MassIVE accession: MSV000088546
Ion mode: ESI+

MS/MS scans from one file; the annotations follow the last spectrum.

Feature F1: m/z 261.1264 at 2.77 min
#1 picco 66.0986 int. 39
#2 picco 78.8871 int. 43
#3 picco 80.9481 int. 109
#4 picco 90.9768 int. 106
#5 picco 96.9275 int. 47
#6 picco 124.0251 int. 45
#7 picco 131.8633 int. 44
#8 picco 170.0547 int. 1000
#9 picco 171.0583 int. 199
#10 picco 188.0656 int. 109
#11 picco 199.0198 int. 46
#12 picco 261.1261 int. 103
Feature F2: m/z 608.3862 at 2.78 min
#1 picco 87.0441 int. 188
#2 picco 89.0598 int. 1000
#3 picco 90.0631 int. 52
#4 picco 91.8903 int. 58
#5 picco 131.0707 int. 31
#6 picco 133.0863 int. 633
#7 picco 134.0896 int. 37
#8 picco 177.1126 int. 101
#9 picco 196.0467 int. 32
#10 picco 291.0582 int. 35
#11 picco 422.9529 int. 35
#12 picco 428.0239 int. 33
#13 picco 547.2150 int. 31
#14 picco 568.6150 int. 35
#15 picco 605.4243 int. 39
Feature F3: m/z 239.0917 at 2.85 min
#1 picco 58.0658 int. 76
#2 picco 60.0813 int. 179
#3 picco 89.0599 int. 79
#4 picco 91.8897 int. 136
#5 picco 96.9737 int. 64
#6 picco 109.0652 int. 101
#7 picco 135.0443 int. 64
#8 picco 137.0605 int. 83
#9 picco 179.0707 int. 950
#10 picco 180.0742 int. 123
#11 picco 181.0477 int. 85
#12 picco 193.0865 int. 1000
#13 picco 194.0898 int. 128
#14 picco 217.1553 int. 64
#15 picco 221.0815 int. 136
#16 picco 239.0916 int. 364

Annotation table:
F1 (261.1264): Not annotated.
F2 (608.3862): [M+NH4]+ of C26H54O14: HO-PEG13-OH, OCCOCCOCCOCCOCCOCCOCCOCCOCCOCCOCCOCCOCCO.
Ranked candidates for C26H54O14 [M+NH4]+: HO-PEG13-OH, OCCOCCOCCOCCOCCOCCOCCOCCOCCOCCOCCOCCOCCO, p=95%; other, p=5%
Assigned peaks: 177.1126 C8H17O4+ (piece *CCOCCOCCOCCO); 133.0863 C6H13O3+ (piece *CCOCCOCCO); 89.0598 C4H9O2+ (piece *CCOCCO); 87.0441 C4H7O2+
F3 (239.0917): C12H15O5+; most likely C12H14O5 as [M+H]+. No structure assigned.
Ranked candidates for C12H14O5 [M+H]+: 3-carboxy-4-methyl-5-propylene-2-furanpropanoic acid, CC=Cc1oc(CCC(=O)O)c(C(=O)O)c1C, p=25%; 3,4-dimethyl-5-carboxyethyl-2-furanacrylic acid, Cc1c(C=CC(=O)O)oc(CCC(=O)O)c1C, p=14%; CC1=CC(=O)C(CC(=O)O)(CC(=O)O)C(C)=C1, p=4%; CC1=CC=C(C)C(CC(=O)O)(CC(=O)O)C1=O, p=3%; other, p=54%
Assigned peaks: 239.0916 precursor; 221.0815 C12H13O4+ (H2O lost); 193.0865 C11H13O3+ (CH2O2 lost); 179.0707 C10H11O3+ (C2H4O2 lost); 137.0605 C8H9O2+; 135.0443 C8H7O2+; 109.0652 C7H9O+; 89.0599 C4H9O2+
